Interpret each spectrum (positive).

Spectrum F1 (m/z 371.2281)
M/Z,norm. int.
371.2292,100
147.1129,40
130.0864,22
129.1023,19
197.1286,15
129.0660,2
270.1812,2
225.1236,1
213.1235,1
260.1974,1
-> Likely formula C17H30N4O5 ([M+H]+, ion C17H31N4O5+). Confidence 0.97. Eluted at 39 s.
Peak formulas, by exact mass: 129.0660 C5H9N2O2+; 129.1023 C6H13N2O+; 130.0864 C6H12NO2+; 147.1129 C6H15N2O2+; 197.1286 C10H17N2O2+; 270.1812 C13H24N3O3+; 371.2292 C17H31N4O5+ (precursor)
Structure candidates for C17H30N4O5 [M+H]+, most likely first: Pyroglutamylisoleucyllysine, CCC(C)C(NC(=O)C1CCC(=O)N1)C(=O)NC(CCCCN)C(=O)O, p=24%; PyroGlu-Leu-Lys, CC(C)CC(NC(=O)C1CCC(=O)N1)C(=O)NC(CCCCN)C(=O)O, p=18%; none of these, p=58%

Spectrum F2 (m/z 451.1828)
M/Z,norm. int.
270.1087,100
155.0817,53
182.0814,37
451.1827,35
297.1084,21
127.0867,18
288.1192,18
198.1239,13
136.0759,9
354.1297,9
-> Likely formula C20H26N4O8 ([M+H]+, ion C20H27N4O8+). Confidence 0.97. Eluted at 39 s.
Peak formulas, by exact mass: 127.0867 C6H11N2O+; 136.0759 C8H10NO+; 155.0817 C7H11N2O2+; 182.0814 C9H12NO3+; 198.1239 C9H16N3O2+; 270.1087 C11H16N3O5+; 288.1192 C11H18N3O6+; 297.1084 C13H17N2O6+; 354.1297 C15H20N3O7+; 451.1827 C20H27N4O8+ (precursor)
Structure candidates for C20H26N4O8 [M+H]+, most likely first: O=C(O)CC(NC(=O)CNC(=O)C1CCCN1)C(=O)NC(Cc1ccc(O)cc1)C(=O)O (in silico), p=10%; none of these, p=90%

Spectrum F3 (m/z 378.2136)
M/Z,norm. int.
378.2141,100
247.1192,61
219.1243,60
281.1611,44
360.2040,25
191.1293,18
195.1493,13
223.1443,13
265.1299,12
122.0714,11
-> Ion formula probably C18H28N5O4+. Confidence 0.89. Eluted at 40 s.
Peak formulas, by exact mass: 122.0714 C6H8N3+; 191.1293 C10H15N4+; 195.1493 C11H19N2O+; 219.1243 C11H15N4O+; 223.1443 C12H19N2O2+; 247.1192 C12H15N4O2+; 265.1299 C12H17N4O3+; 281.1611 C13H21N4O3+; 360.2040 C18H26N5O3+; 378.2141 C18H28N5O4+ (precursor)

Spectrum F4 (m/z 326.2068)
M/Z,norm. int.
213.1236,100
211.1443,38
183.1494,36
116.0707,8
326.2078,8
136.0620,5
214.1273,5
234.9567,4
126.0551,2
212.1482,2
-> Likely formula C16H27N3O4 ([M+H]+, ion C16H28N3O4+). Confidence 1.00. Eluted at 41 s.
Peak formulas, by exact mass: 116.0707 C5H10NO2+; 183.1494 C10H19N2O+; 211.1443 C11H19N2O2+; 213.1236 C10H17N2O3+; 326.2078 C16H28N3O4+ (precursor)
Structure candidates for C16H27N3O4 [M+H]+, most likely first: Ile-Pro-Pro, CCC(C)C(N)C(=O)N1CCCC1C(=O)N1CCCC1C(=O)O, p=47%; Leu-Pro-Pro, CC(C)CC(N)C(=O)N1CCCC1C(=O)N1CCCC1C(=O)O, p=32%; none of these, p=21%

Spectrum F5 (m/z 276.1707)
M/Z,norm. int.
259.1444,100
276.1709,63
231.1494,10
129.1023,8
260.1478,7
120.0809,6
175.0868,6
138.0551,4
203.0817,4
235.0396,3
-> Likely formula C15H21N3O2 ([M+H]+, ion C15H22N3O2+). Confidence 0.72. Eluted at 41 s.
Peak formulas, by exact mass: 120.0809 C8H10N+; 129.1023 C6H13N2O+; 175.0868 C10H11N2O+; 231.1494 C14H19N2O+; 259.1444 C15H19N2O2+; 276.1709 C15H22N3O2+ (precursor)
Structure candidates for C15H21N3O2 [M+H]+, most likely first: 3-(4-aminobutyl)-6-benzylpiperazine-2,5-dione, NCCCCC1NC(=O)C(Cc2ccccc2)NC1=O, p=39%; none of these, p=61%

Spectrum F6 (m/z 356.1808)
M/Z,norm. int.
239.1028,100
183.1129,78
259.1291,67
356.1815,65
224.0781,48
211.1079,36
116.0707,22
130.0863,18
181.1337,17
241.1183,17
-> Likely formula C16H25N3O6 ([M+H]+, ion C16H26N3O6+). Confidence 0.98. Eluted at 43 s.
Peak formulas, by exact mass: 116.0707 C5H10NO2+; 130.0863 C6H12NO2+; 181.1337 C10H17N2O+; 183.1129 C9H15N2O2+; 211.1079 C10H15N2O3+; 239.1028 C11H15N2O4+; 241.1183 C11H17N2O4+; 259.1291 C11H19N2O5+; 356.1815 C16H26N3O6+ (precursor)

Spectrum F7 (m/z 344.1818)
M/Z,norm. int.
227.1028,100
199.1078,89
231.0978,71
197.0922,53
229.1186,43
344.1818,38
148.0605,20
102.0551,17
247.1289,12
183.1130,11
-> Likely formula C15H25N3O6 ([M+H]+, ion C15H26N3O6+). Likely class: Carboxylic acids and derivatives. Confidence 0.99. Eluted at 45 s.
Peak formulas, by exact mass: 102.0551 C4H8NO2+; 148.0605 C5H10NO4+; 183.1130 C9H15N2O2+; 197.0922 C9H13N2O3+; 199.1078 C9H15N2O3+; 227.1028 C10H15N2O4+; 229.1186 C10H17N2O4+; 231.0978 C9H15N2O5+; 247.1289 C10H19N2O5+; 344.1818 C15H26N3O6+ (precursor)
Structure candidates for C15H25N3O6 [M+H]+, most likely first: Pro-Glu-Val, CC(C)C(NC(=O)C(CCC(=O)O)NC(=O)C1CCCN1)C(=O)O, p=43%; none of these, p=57%

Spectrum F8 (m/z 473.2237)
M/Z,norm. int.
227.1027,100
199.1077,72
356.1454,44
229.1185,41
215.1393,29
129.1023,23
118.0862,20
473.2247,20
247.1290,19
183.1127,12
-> Likely formula C20H32N4O9 ([M+H]+, ion C20H33N4O9+). Confidence 0.96. Eluted at 46 s.
Peak formulas, by exact mass: 118.0862 C5H12NO2+; 129.1023 C6H13N2O+; 183.1127 C9H15N2O2+; 199.1077 C9H15N2O3+; 215.1393 C10H19N2O3+; 227.1027 C10H15N2O4+; 229.1185 C10H17N2O4+; 247.1290 C10H19N2O5+; 356.1454 C15H22N3O7+; 473.2247 C20H33N4O9+ (precursor)

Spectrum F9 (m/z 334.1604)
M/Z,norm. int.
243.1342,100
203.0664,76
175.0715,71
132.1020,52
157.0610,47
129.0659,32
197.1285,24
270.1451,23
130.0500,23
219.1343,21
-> Likely formula C13H23N3O7 ([M+H]+, ion C13H24N3O7+). Confidence 0.99. Eluted at 47 s.
Peak formulas, by exact mass: 129.0659 C5H9N2O2+; 130.0500 C5H8NO3+; 132.1020 C6H14NO2+; 157.0610 C6H9N2O3+; 175.0715 C6H11N2O4+; 197.1285 C10H17N2O2+; 203.0664 C7H11N2O5+; 219.1343 C9H19N2O4+; 243.1342 C11H19N2O4+; 270.1451 C12H20N3O4+

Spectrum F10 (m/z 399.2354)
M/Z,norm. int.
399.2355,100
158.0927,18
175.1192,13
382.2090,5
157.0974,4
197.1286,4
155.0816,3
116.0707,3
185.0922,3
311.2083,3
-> Likely formula C17H30N6O5 ([M+H]+, ion C17H31N6O5+). Confidence 0.96. Eluted at 50 s.
Peak formulas, by exact mass: 116.0707 C5H10NO2+; 155.0816 C7H11N2O2+; 157.0974 C7H13N2O2+; 158.0927 C6H12N3O2+; 175.1192 C6H15N4O2+; 185.0922 C8H13N2O3+; 197.1286 C10H17N2O2+; 311.2083 C15H27N4O3+; 382.2090 C17H28N5O5+; 399.2355 C17H31N6O5+ (precursor)

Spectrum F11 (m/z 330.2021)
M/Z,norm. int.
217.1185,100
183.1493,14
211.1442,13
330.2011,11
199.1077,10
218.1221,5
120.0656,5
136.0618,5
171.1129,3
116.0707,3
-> Likely formula C15H27N3O5 ([M+H]+, ion C15H28N3O5+). Likely class: Carboxylic acids and derivatives. Confidence 0.97. Eluted at 52 s.
Peak formulas, by exact mass: 120.0656 C4H10NO3+; 183.1493 C10H19N2O+; 199.1077 C9H15N2O3+; 211.1442 C11H19N2O2+; 217.1185 C9H17N2O4+; 330.2011 C15H28N3O5+ (precursor)
Structure candidates for C15H27N3O5 [M+H]+, most likely first: Ile-Pro-Thr, CCC(C)C(N)C(=O)N1CCCC1C(=O)NC(C(=O)O)C(C)O, p=30%; Leu-Pro-Thr, CC(C)CC(N)C(=O)N1CCCC1C(=O)NC(C(=O)O)C(C)O, p=17%; none of these, p=53%

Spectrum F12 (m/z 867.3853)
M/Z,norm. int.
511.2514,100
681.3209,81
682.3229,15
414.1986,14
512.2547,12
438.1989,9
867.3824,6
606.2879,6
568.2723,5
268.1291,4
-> Unassigned. Eluted at 55 s.

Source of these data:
Organism: Pseudomonas sp. OV286
Instrument: Q Exactive
Study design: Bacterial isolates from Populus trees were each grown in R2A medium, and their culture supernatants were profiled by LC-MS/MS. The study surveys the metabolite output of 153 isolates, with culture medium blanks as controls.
Extract: methanol-water (1:1)
Strain: Pseudomonas sp. OV286
Medium: R2A
Material: culture supernatant
Method: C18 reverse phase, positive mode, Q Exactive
Data set: Populus trees 153 microbial isolates
